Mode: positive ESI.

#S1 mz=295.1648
96.0549 49
119.0532 120
119.0764 46
130.0536 52
131.0892 46
136.0767 999 C8H10NO+
137.0785 121
147.0802 74 C10H11O+
149.0614 68 C9H9O2+
149.0994 46
159.1162 81
173.0541 67
177.0928 48 C11H13O2+
187.0708 61
203.0711 46 C12H11O3+
212.0043 44
213.1286 82
216.0635 59
235.1371 62
249.1087 63
293.1375 94
293.1739 90
Identity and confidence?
Likely formula C15H22N2O4 ([M+H]+, ion C15H23N2O4+). Likely class: Carboxylic acids and derivatives. (p = 0.93). Retention time: 126 s.

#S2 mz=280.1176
166.0503 64 C8H8NO3+
178.0503 999 C9H8NO3+
179.0523 125
192.0664 537 C10H10NO3+
193.0684 42
234.1122 311 C13H16NO3+
235.1158 70
Which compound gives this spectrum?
Likely formula C14H17NO5 ([M+H]+, ion C14H18NO5+). (p = 1.00). Retention time: 214 s.
Candidates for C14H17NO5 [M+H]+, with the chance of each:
  22% CC(C)CC(C(=O)O)N1Cc2c(O)cc(O)cc2C1=O (in silico)
  78% something else

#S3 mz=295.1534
105.0719 299
123.0455 227 C7H7O2+
131.0860 323 C10H11+
133.1028 349 C10H13+
135.1199 286
143.0869 380 C11H11+
145.1017 320 C11H13+
157.1014 315 C12H13+
159.1172 310 C12H15+
161.1343 326 C12H17+
171.1181 632 C13H15+
173.1344 475 C13H17+
185.1330 999 C14H17+
189.1266 378
197.1324 345 C15H17+
202.1092 236
203.1448 416 C14H19O+
213.1275 866 C15H17O+
215.1428 467 C15H19O+
231.1390 949 C15H19O2+
233.1531 598
295.1526 379 C16H23O5+ (precursor)
Best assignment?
Likely formula C16H22O5 ([M+H]+, ion C16H23O5+). (p = 0.94). Retention time: 224 s.
Candidates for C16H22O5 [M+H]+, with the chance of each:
  7% Oidiolactone e, CC1(C(=O)O)CCCC2(C)C3CC(=O)OCC3(O)C=CC12
  4% Oidiolactone F, CC1(C(=O)O)CCCC2(C)C1CC=C1COC(=O)CC12O
  89% something else

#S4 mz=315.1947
105.0740 247
145.1036 239
147.0808 999 C10H11O+
147.1169 242 C11H15+
149.0985 288
159.1182 556 C12H15+
169.1005 309
171.1159 263
183.1171 291 C14H15+
185.0974 258 C13H13O+
187.1124 536 C13H15O+
197.1343 317 C15H17+
199.1138 282 C14H15O+
209.1305 292
211.1481 702 C16H19+
225.1625 244
227.1393 254
239.1418 239
253.1959 258 C19H25+
269.1203 389
271.2062 339 C19H27O+
315.1958 367 C20H27O3+ (precursor)
Best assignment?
The ion is C20H27O3+. (p = 0.95). Retention time: 232 s.
Candidates, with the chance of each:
  7% CC(C)c1ccc2c(c1)C(=O)CC1C(C)(C(=O)O)CCCC21C as [M+H]+
  5% 12-Oxograndiflorenic acid, C=C1CC23CCC4C(C)(C(=O)O)CCCC4(C)C2=CC(=O)C1C3 as [M+H]+
  4% CC(C)(O)c1ccc2c(c1)C(O)CC1C(C)(C(=O)O)CCCC21C as [M+H-H2O]+
  84% something else

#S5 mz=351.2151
105.0714 445 C8H9+
119.0880 422
133.1034 478
147.0801 390 C10H11O+
147.1169 389 C11H15+
159.1179 999 C12H15+
161.0978 391 C11H13O+
161.1350 613
171.1161 453
173.1330 657 C13H17+
183.1180 432 C14H15+
187.1115 447 C13H15O+
187.1477 425
199.1496 757 C15H19+
201.1614 444
205.1237 380 C13H17O2+
225.1657 432 C17H21+
227.1782 488
239.1794 433 C18H23+
269.1907 764 C19H25O+
285.1848 538 C19H25O2+
287.2027 679 C19H27O2+
Annotation?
Likely formula C20H30O5 ([M+H]+, ion C20H31O5+). (p = 0.93). Retention time: 233 s.

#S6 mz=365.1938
121.1039 127
171.1198 192
175.1122 163 C12H15O+
187.1128 177 C13H15O+
199.1123 121 C14H15O+
201.0916 999 C13H13O2+
202.0953 119
211.1466 147
213.0978 162
219.1003 198
227.1053 156
229.1564 125
239.1415 130
241.1608 153 C17H21O+
243.1725 212
255.1748 238 C18H23O+
271.1725 205 C18H23O2+
283.1698 157 C19H23O2+
285.1856 218 C19H25O2+
303.1963 150 C19H27O3+
329.1757 425 C20H25O4+
330.1790 143
Best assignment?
The ion is C20H29O6+. (p = 0.94). Retention time: 239 s.

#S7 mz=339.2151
107.0890 105
109.1028 112 C8H13+
121.1028 299 C9H13+
133.1035 176
145.1028 100 C11H13+
147.1180 219 C11H15+
149.1363 96
157.1034 136
159.1163 195
161.1311 118
171.1184 203 C13H15+
173.1324 999 C13H17+
174.1367 187
175.1102 111
183.1155 158
185.1319 133
191.1454 121
197.1308 104
229.1924 115
257.1905 314 C18H25O+
275.1973 215
321.2075 95 C19H29O4+
Which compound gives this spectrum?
The ion is C19H31O5+. This ion alone may not settle the call. (p = 0.92). Retention time: 243 s.

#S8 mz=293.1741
105.0732 193
109.1029 312
119.0862 181 C9H11+
131.0875 168
133.1043 230
145.1027 391 C11H13+
147.0787 154
147.1194 186
159.0802 176
159.1198 310
169.1028 192
171.1180 378 C13H15+
173.0976 393 C12H13O+
173.1346 202
187.1472 314
201.1643 575 C15H21+
211.1491 460 C16H19+
219.1746 244 C15H23O+
229.1590 999 C16H21O+
230.1663 200 C16H22O+•
247.1691 944 C16H23O2+
275.1636 225
Which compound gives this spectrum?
Likely formula C17H24O4 ([M+H]+, ion C17H25O4+). (p = 0.96). Retention time: 244 s.
Candidates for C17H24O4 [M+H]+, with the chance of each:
  37% Aquilarabietic acid K, CC1(C(=O)O)CCCC2(C)C3CCC(=O)CC3C(=O)CC12
  6% CC1(C(=O)O)CCCC2(C)C3CCC(=O)C(O)=C3CCC12
  4% CC1(C(=O)O)CCCC2(C)C1CCC13OC1C(=O)CCC23
  53% something else

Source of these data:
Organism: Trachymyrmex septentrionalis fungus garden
MS platform: maXis
Sample: material: fungus garden; time: day 4; extract: dichloromethane:methanol 2:1; treatment: untreated (dry)
Title: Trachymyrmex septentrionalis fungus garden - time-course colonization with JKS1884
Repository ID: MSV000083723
